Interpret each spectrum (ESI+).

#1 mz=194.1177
{83.086, 4} [C6H11+]|{95.049, 8} [C6H7O+ (loss of C5H9NO)]|{98.097, 1}|{107.049, 3} [C7H7O+ (loss of C4H9NO)]|{111.969, 2}|{112.076, 7} [C6H10NO+ (loss of C5H6O)]|{129.979, 1}|{130.017, 1}|{134.096, 1}|{135.044, 40} [C8H7O2+ (loss of C3H9N)]
{148.112, 3} [C10H14N+ (loss of CH2O2)]|{166.097, 1}|{170.973, 1}|{176.071, 2}|{176.107, 9} [C11H14NO+ (loss of H2O)]|{194.118, 100} [C11H16NO2+ (precursor)]
Annotation?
Ion C11H16NO2+, likely [M+H]+ of C11H15NO2; structure open. (p = 0.82). RT 148 s.
Possible structures for C11H15NO2 [M+H]+ (probability): 2-phenyl-2-(propylamino)acetic acid, CCCNC(C(=O)O)c1ccccc1, p=13%; 2-phenyl-2-(trimethylazaniumyl)acetate, C[N+](C)(C)C(C(=O)[O-])c1ccccc1, p=7%; something else, p=80%

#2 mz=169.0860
{79.054, 3}|{81.070, 13} [C6H9+ (loss of C3H4O3)]|{83.049, 3}|{85.065, 9} [C5H9O+ (loss of C4H4O2)]|{95.049, 3}|{95.086, 7} [C7H11+ (loss of C2H2O3)]|{99.044, 13} [C5H7O2+ (loss of C4H6O)]|{105.070, 2}|{109.065, 23} [C7H9O+ (loss of C2H4O2)]|{111.044, 4} [C6H7O2+ (loss of C3H6O)]
{123.080, 22} [C8H11O+ (loss of CH2O2)]|{127.075, 100} [C7H11O2+ (loss of C2H2O)]|{133.065, 3}|{141.091, 26} [C8H13O2+ (loss of CO)]|{151.075, 35} [C9H11O2+ (loss of H2O)]|{169.086, 60} [C9H13O3+ (precursor)]
Identity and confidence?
Ion formula C9H13O3+; adduct and structure open. (p = 1.00). RT 191 s.

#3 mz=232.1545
{81.070, 5} [C6H9+]|{85.029, 3}|{93.070, 3}|{95.049, 5} [C6H7O+]|{95.086, 6} [C7H11+]|{97.065, 23} [C6H9O+]|{99.044, 100} [C5H7O2+]|{101.023, 11} [C4H5O3+]|{107.086, 4} [C8H11+]|{109.065, 7} [C7H9O+]
{115.076, 22} [C6H11O2+]|{123.080, 7} [C8H11O+]|{127.075, 4} [C7H11O2+]|{137.060, 9} [C8H9O2+ (loss of C3H13NO2)]|{139.076, 3}|{141.055, 6}|{141.091, 4} [C8H13O2+ (loss of C3H9NO2)]|{150.069, 6}|{151.076, 33} [C9H11O2+ (loss of C2H11NO2)]|{155.071, 10} [C8H11O3+ (loss of C3H11NO)]
{169.086, 24} [C9H13O3+ (loss of C2H9NO)]|{179.070, 28}|{179.107, 9} [C11H15O2+ (loss of 2 H2O + NH3)]|{197.081, 36}|{197.118, 6} [C11H17O3+ (loss of H2O + NH3)]|{214.113, 3}|{215.092, 37}
What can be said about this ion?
Ion C11H22NO4+, likely [M+NH4]+ of C11H18O4; structure open. (p = 0.91). RT 189 s.

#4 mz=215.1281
{81.070, 3}|{93.070, 5} [C7H9+]|{95.049, 54} [C6H7O+]|{95.086, 7} [C7H11+]|{97.065, 5} [C6H9O+]|{99.044, 7} [C5H7O2+]|{105.070, 4}|{107.086, 3}|{109.065, 5} [C7H9O+]|{109.101, 8} [C8H13+]
{113.060, 3}|{119.086, 11} [C9H11+ (loss of C2H8O4)]|{123.080, 3}|{133.101, 38} [C10H13+ (loss of CH6O4)]|{137.060, 4} [C8H9O2+ (loss of C3H10O2)]|{137.096, 7} [C9H13O+ (loss of C2H6O3)]|{139.075, 11} [C8H11O2+ (loss of C3H8O2)]|{141.055, 100} [C7H9O3+ (loss of C4H10O)]|{151.075, 7} [C9H11O2+ (loss of C2H8O2)]|{151.112, 4} [C10H15O+ (loss of CH2O2 + H2O)]
{155.070, 3}|{161.096, 4} [C11H13O+ (loss of 3 H2O)]|{169.086, 4} [C9H13O3+ (loss of C2H6O)]|{179.071, 4}|{179.107, 28} [C11H15O2+ (loss of 2 H2O)]|{197.081, 5}|{197.117, 25} [C11H17O3+ (loss of H2O)]|{197.173, 13}
Best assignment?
Ion C11H19O4+, likely [M+H]+ of C11H18O4; structure open. (p = 0.98). RT 148 s.

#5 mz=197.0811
{79.054, 20} [C6H7+]|{81.070, 14} [C6H9+]|{91.054, 11} [C7H7+]|{93.070, 13} [C7H9+]|{95.049, 23} [C6H7O+]|{95.086, 14} [C7H11+]|{99.044, 13} [C5H7O2+ (loss of C5H6O2)]|{100.076, 8}|{105.070, 18} [C8H9+ (loss of C2H4O4)]|{107.049, 15} [C7H7O+ (loss of C3H6O3)]
{107.086, 13} [C8H11+ (loss of C2H2O4)]|{109.065, 36} [C7H9O+ (loss of C3H4O3)]|{113.964, 12}|{123.044, 24} [C7H7O2+ (loss of C3H6O2)]|{123.081, 41} [C8H11O+ (loss of C2H2O3)]|{124.112, 9}|{131.975, 9}|{133.065, 18} [C9H9O+ (loss of CH2O2 + H2O)]|{133.101, 9}|{137.060, 67} [C8H9O2+ (loss of C2H4O2)]
{151.076, 100} [C9H11O2+ (loss of CH2O2)]|{155.070, 18} [C8H11O3+ (loss of C2H2O)]|{161.096, 9}|{169.086, 46} [C9H13O3+ (loss of CO)]|{169.134, 24}|{179.070, 33} [C10H11O3+ (loss of H2O)]|{179.105, 18}|{197.081, 21} [C10H13O4+ (precursor)]
What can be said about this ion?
Ion formula C10H13O4+; adduct and structure open. (p = 1.00). RT 182 s.

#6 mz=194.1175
{107.049, 4} [C7H7O+ (loss of C4H9NO)]|{111.968, 4}|{129.979, 3}|{130.017, 1}|{135.044, 46} [C8H7O2+ (loss of C3H9N)]|{141.971, 2}|{142.979, 1}|{151.075, 2} [C9H11O2+ (loss of C2H5N)]|{160.081, 4}|{162.055, 2}
{170.973, 2}|{176.034, 33}|{176.071, 2}|{176.107, 1}|{176.144, 2}|{194.118, 100} [C11H16NO2+ (precursor)]
Best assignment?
Ion formula C11H16NO2+; adduct and structure open. (p = 0.92). RT 177 s.

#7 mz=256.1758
{89.060, 100} [C4H9O2+ (piece *CCOCCO)]|{107.070, 3}|{133.086, 65} [C6H13O3+ (piece *CCOCCOCCO)]|{151.097, 6} [C6H15O4+ (piece *OCCOCCOCCO)]|{177.112, 10} [C8H17O4+ (piece *CCOCCOCCOCCO)]|{195.123, 4} [C8H19O5+ (piece *OCCOCCOCCOCCO)]|{239.149, 75} [C10H23O6+ (loss of NH3)]
Annotation?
[M+NH4]+ of C10H22O6: pentaethylene glycol, OCCOCCOCCOCCOCCO. (p = 0.91). RT 144 s.
Possible structures for C10H22O6 [M+NH4]+ (probability): pentaethylene glycol, OCCOCCOCCOCCOCCO, p=91%; something else, p=9%

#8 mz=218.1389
{81.070, 19} [C6H9+]|{85.029, 14} [C4H5O2+]|{93.070, 17} [C7H9+]|{95.049, 10} [C6H7O+]|{95.086, 100} [C7H11+]|{97.065, 6} [C6H9O+]|{99.044, 9} [C5H7O2+]|{109.065, 6} [C7H9O+]|{109.101, 28} [C8H13+]|{119.086, 34} [C9H11+ (loss of CH9NO4)]
{123.081, 61} [C8H11O+ (loss of C2H9NO3)]|{125.060, 12} [C7H9O2+ (loss of C3H11NO2)]|{128.950, 6}|{137.096, 44} [C9H13O+ (loss of CH7NO3)]|{141.055, 7} [C7H9O3+ (loss of C3H11NO)]|{141.091, 38} [C8H13O2+ (loss of C2H7NO2)]|{143.070, 8} [C7H11O3+ (loss of C3H9NO)]|{147.080, 13} [C10H11O+ (loss of H9NO3)]|{149.012, 6}|{155.070, 13} [C8H11O3+ (loss of C2H9NO)]
{155.107, 11} [C9H15O2+ (loss of CH5NO2)]|{165.091, 68} [C10H13O2+ (loss of 2 H2O + NH3)]|{176.972, 13}|{183.066, 20}|{183.102, 57} [C10H15O3+ (loss of H2O + NH3)]|{200.107, 7}|{201.075, 22}|{201.112, 9} [C10H17O4+ (loss of NH3)]
Which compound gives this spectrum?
Ion C10H20NO4+, likely [M+NH4]+ of C10H16O4; structure open. (p = 0.99). RT 168 s.

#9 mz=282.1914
{81.070, 6} [C6H9+]|{87.044, 100} [C4H7O2+]|{96.045, 21}|{99.044, 5} [C5H7O2+]|{102.036, 4}|{213.044, 11}|{215.060, 7}|{237.134, 18} [C10H21O6+ (loss of C2H7N)]|{241.017, 7}|{241.040, 12}
{250.105, 6}|{259.050, 10}|{264.088, 11}|{264.123, 5}
What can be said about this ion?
Ion formula C12H28NO6+; adduct and structure open. Class: Carboxylic acids and derivatives. (p = 1.00). RT 195 s.

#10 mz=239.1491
{89.060, 100} [C4H9O2+]|{107.071, 3}|{123.042, 2}|{133.086, 45} [C6H13O3+]|{151.096, 4} [C6H15O4+ (loss of C4H8O2)]|{177.112, 4} [C8H17O4+ (loss of C2H6O2)]|{195.123, 3}|{221.079, 5}|{239.148, 9} [C10H23O6+ (precursor)]
Best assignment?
Ion formula C10H23O6+; adduct and structure open. May be an in-source fragment. (p = 1.00). RT 149 s.

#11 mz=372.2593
{89.060, 100} [C4H9O2+]|{133.086, 98} [C6H13O3+]|{138.015, 5}|{146.060, 8}|{146.079, 8}|{149.964, 5}|{177.113, 23} [C8H17O4+]|{193.068, 5}|{216.864, 5}|{225.184, 5}
{239.150, 7} [C10H23O6+]|{258.294, 6}|{283.176, 9} [C12H27O7+ (loss of C4H11NO)]|{327.202, 97} [C14H31O8+ (loss of C2H7N)]|{372.256, 10} [C16H38NO8+ (precursor)]
What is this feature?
Ion C16H38NO8+, likely [M+NH4]+ of C16H34O8; structure open. (p = 0.94). RT 174 s.
Possible structures for C16H34O8 [M+NH4]+ (probability): CCOCCOCCOCCOCCOCCOCCOCCO, p=20%; something else, p=80%

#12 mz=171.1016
{79.054, 13} [C6H7+ (loss of C3H8O3)]|{81.070, 12} [C6H9+ (loss of C3H6O3)]|{83.049, 14} [C5H7O+ (loss of C4H8O2)]|{83.086, 5} [C6H11+ (loss of C3H4O3)]|{87.044, 42} [C4H7O2+ (loss of C5H8O)]|{88.953, 12}|{93.070, 18} [C7H9+ (loss of C2H6O3)]|{95.049, 4} [C6H7O+ (loss of C3H8O2)]|{97.008, 7}|{97.065, 6} [C6H9O+ (loss of C3H6O2)]
{97.101, 6} [C7H13+ (loss of C2H2O3)]|{101.060, 7} [C5H9O2+ (loss of C4H6O)]|{106.963, 4}|{107.086, 23} [C8H11+ (loss of CH2O2 + H2O)]|{109.065, 7} [C7H9O+ (loss of C2H6O2)]|{109.101, 17} [C8H13+ (loss of CH2O3)]|{111.044, 13} [C6H7O2+ (loss of C3H8O)]|{111.081, 55} [C7H11O+ (loss of C2H4O2)]|{115.039, 21} [C5H7O3+ (loss of C4H8)]|{125.060, 11} [C7H9O2+ (loss of C2H6O)]
{125.096, 100} [C8H13O+ (loss of CH2O2)]|{130.008, 4}|{130.159, 5}|{135.081, 19} [C9H11O+ (loss of 2 H2O)]|{148.019, 11}|{153.055, 8}|{153.091, 85} [C9H13O2+ (loss of H2O)]|{171.102, 35} [C9H15O3+ (precursor)]
Best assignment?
Ion C9H15O3+, likely [M+H]+ of C9H14O3; structure open. (p = 0.83). RT 186 s.

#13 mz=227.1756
{79.055, 2} [C6H7+]|{81.070, 1}|{93.070, 1}|{95.086, 1}|{96.081, 20} [C6H10N+]|{97.065, 1} [C6H9O+]|{99.044, 1}|{107.049, 1}|{111.044, 1}|{113.107, 4} [C6H13N2+]
{114.091, 13} [C6H12NO+]|{115.076, 1} [C6H11O2+]|{121.064, 1}|{149.060, 1}|{153.055, 2}|{163.003, 1}|{163.076, 1}|{167.071, 1}|{169.050, 1}|{181.086, 1}
{191.070, 1}|{209.079, 1}|{209.165, 21} [C12H21N2O+ (loss of H2O)]|{227.176, 100} [C12H23N2O2+ (precursor)]
Which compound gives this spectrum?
Ion formula C12H23N2O2+; adduct and structure open. (p = 0.99). RT 147 s.

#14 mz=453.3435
{100.112, 34} [C6H14N+]|{209.165, 20} [C12H21N2O+]|{227.176, 100} [C12H23N2O2+]
Identity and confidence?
Ion formula C24H45N4O4+; adduct and structure open. (p = 0.91). RT 176 s.

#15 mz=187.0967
{79.055, 6} [C6H7+]|{81.070, 60} [C6H9+]|{83.049, 9} [C5H7O+]|{85.065, 17} [C5H9O+]|{95.049, 11} [C6H7O+ (loss of C3H8O3)]|{95.086, 56} [C7H11+ (loss of C2H4O4)]|{97.065, 16} [C6H9O+ (loss of C3H6O3)]|{99.044, 11} [C5H7O2+ (loss of C4H8O2)]|{99.081, 63} [C6H11O+ (loss of C3H4O3)]|{105.070, 8} [C8H9+ (loss of CH6O4)]
{107.086, 5} [C8H11+ (loss of CH4O4)]|{109.065, 56} [C7H9O+ (loss of C2H6O3)]|{111.044, 16} [C6H7O2+ (loss of C3H8O2)]|{113.060, 13} [C6H9O2+ (loss of C3H6O2)]|{114.091, 7}|{119.975, 9}|{123.045, 10} [C7H7O2+ (loss of C2H8O2)]|{123.081, 53} [C8H11O+ (loss of CH2O2 + H2O)]|{127.039, 7} [C6H7O3+ (loss of C3H8O)]|{127.075, 52} [C7H11O2+ (loss of C2H4O2)]
{129.055, 16} [C6H9O3+ (loss of C3H6O)]|{133.065, 5} [C9H9O+ (loss of 3 H2O)]|{141.055, 11} [C7H9O3+ (loss of C2H6O)]|{141.091, 100} [C8H13O2+ (loss of CH2O2)]|{151.076, 40} [C9H11O2+ (loss of 2 H2O)]|{169.050, 7}|{169.086, 65} [C9H13O3+ (loss of H2O)]|{187.096, 15} [C9H15O4+ (precursor)]
What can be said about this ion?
Ion formula C9H15O4+; adduct and structure open. (p = 1.00). RT 140 s.

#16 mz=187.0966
{79.054, 4}|{81.070, 13} [C6H9+]|{83.049, 7} [C5H7O+]|{84.960, 2}|{85.029, 2}|{85.065, 9} [C5H9O+]|{95.049, 4} [C6H7O+ (loss of C3H8O3)]|{95.086, 13} [C7H11+ (loss of C2H4O4)]|{97.065, 3}|{99.044, 10} [C5H7O2+ (loss of C4H8O2)]
{99.081, 3}|{101.060, 5} [C5H9O2+ (loss of C4H6O2)]|{105.070, 3}|{107.086, 2}|{109.065, 21} [C7H9O+ (loss of C2H6O3)]|{111.044, 12} [C6H7O2+ (loss of C3H8O2)]|{119.975, 3}|{123.081, 32} [C8H11O+ (loss of CH2O2 + H2O)]|{127.039, 3}|{127.076, 100} [C7H11O2+ (loss of C2H4O2)]
{129.055, 4}|{132.026, 2}|{133.065, 3}|{141.055, 3}|{141.091, 35} [C8H13O2+ (loss of CH2O2)]|{151.076, 58} [C9H11O2+ (loss of 2 H2O)]|{169.086, 96} [C9H13O3+ (loss of H2O)]|{187.095, 6} [C9H15O4+ (precursor)]
Which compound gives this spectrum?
Ion formula C9H15O4+; adduct and structure open. (p = 0.99). RT 192 s.

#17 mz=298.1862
{87.044, 15} [C4H7O2+]|{89.060, 36} [C4H9O2+]|{103.039, 64} [C4H7O3+]|{103.075, 6} [C5H11O2+]|{107.070, 3}|{121.086, 25} [C5H13O3+]|{131.071, 27} [C6H11O3+]|{133.086, 45} [C6H13O3+]|{147.065, 12} [C6H11O4+]|{151.097, 5} [C6H15O4+]
{163.097, 5} [C7H15O4+]|{177.113, 2}|{191.092, 2}|{207.123, 58} [C9H19O5+ (loss of C3H9NO2)]|{227.176, 3}|{229.039, 3}|{232.929, 2}|{235.118, 31} [C10H19O6+ (loss of C2H9NO)]|{235.140, 2}|{250.940, 3}
{253.128, 100} [C10H21O7+ (loss of C2H7N)]|{257.033, 3}|{298.189, 7} [C12H28NO7+ (precursor)]
Annotation?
Ion C12H28NO7+, likely [M+NH4]+ of C12H24O7; structure open. (p = 0.97). RT 148 s.
Possible structures for C12H24O7 [M+NH4]+ (probability): CCOC(=O)COCCOCCOCCOCCO, p=48%; something else, p=52%

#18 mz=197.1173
{81.070, 3}|{91.054, 2}|{93.070, 5} [C7H9+]|{95.049, 89} [C6H7O+]|{95.085, 3}|{97.065, 6} [C6H9O+]|{98.068, 3}|{99.044, 6} [C5H7O2+ (loss of C6H10O)]|{105.070, 3}|{107.086, 2}
{109.065, 5} [C7H9O+ (loss of C4H8O2)]|{109.101, 8} [C8H13+ (loss of C3H4O3)]|{113.060, 3}|{119.086, 10} [C9H11+ (loss of C2H6O3)]|{123.044, 2}|{123.081, 2}|{133.101, 20} [C10H13+ (loss of CH2O2 + H2O)]|{137.060, 5} [C8H9O2+ (loss of C3H8O)]|{137.096, 10} [C9H13O+ (loss of C2H4O2)]|{139.075, 6} [C8H11O2+ (loss of C3H6O)]
{141.055, 100} [C7H9O3+ (loss of C4H8)]|{151.076, 4} [C9H11O2+ (loss of C2H6O)]|{151.112, 3}|{161.096, 4}|{179.071, 3}|{179.107, 18} [C11H15O2+ (loss of H2O)]|{197.116, 11} [C11H17O3+ (precursor)]
Which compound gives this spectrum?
Ion formula C11H17O3+; adduct and structure open. (p = 1.00). RT 147 s.

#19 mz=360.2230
{86.097, 3}|{87.044, 100} [C4H7O2+]|{89.060, 10} [C4H9O2+]|{95.049, 3}|{113.060, 7} [C6H9O2+]|{117.091, 4}|{130.159, 2}|{131.070, 26} [C6H11O3+]|{133.086, 5} [C6H13O3+]|{175.096, 6} [C8H15O4+]
{219.123, 14}|{307.177, 7}
What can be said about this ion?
Ion formula C14H34NO9+; adduct and structure open. This ion alone may not settle the call. (p = 0.93). RT 180 s.

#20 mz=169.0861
{79.054, 13} [C6H7+ (loss of C3H6O3)]|{81.034, 7} [C5H5O+ (loss of C4H8O2)]|{81.070, 48} [C6H9+ (loss of C3H4O3)]|{83.049, 7} [C5H7O+ (loss of C4H6O2)]|{86.956, 15}|{95.049, 26} [C6H7O+ (loss of C3H6O2)]|{95.086, 50} [C7H11+ (loss of C2H2O3)]|{97.065, 16} [C6H9O+ (loss of C3H4O2)]|{99.044, 16} [C5H7O2+ (loss of C4H6O)]|{99.080, 19} [C6H11O+ (loss of C3H2O2)]
{105.070, 20} [C8H9+ (loss of CH2O2 + H2O)]|{107.086, 20} [C8H11+ (loss of CH2O3)]|{109.029, 8} [C6H5O2+ (loss of C3H8O)]|{109.065, 100} [C7H9O+ (loss of C2H4O2)]|{111.044, 30} [C6H7O2+ (loss of C3H6O)]|{123.044, 27} [C7H7O2+ (loss of C2H6O)]|{123.080, 88} [C8H11O+ (loss of CH2O2)]|{123.117, 9}|{125.060, 9} [C7H9O2+ (loss of C2H4O)]|{127.039, 9} [C6H7O3+ (loss of C3H6)]
{127.075, 18} [C7H11O2+ (loss of C2H2O)]|{128.019, 14}|{133.065, 14} [C9H9O+ (loss of 2 H2O)]|{141.055, 19} [C7H9O3+ (loss of C2H4)]|{141.091, 65} [C8H13O2+ (loss of CO)]|{151.040, 10}|{151.076, 83} [C9H11O2+ (loss of H2O)]|{169.086, 45} [C9H13O3+ (precursor)]
What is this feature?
Ion formula C9H13O3+; adduct and structure open. (p = 1.00) Co-elutes with scan 15, which gives this ion as a fragment: possibly formed in the source. RT 141 s.

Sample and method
Source given for the study: environmental samples
MS platform: Q Exactive
Preparation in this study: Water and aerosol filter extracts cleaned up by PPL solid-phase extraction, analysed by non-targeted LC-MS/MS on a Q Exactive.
Material: aerosol filter extract
Study: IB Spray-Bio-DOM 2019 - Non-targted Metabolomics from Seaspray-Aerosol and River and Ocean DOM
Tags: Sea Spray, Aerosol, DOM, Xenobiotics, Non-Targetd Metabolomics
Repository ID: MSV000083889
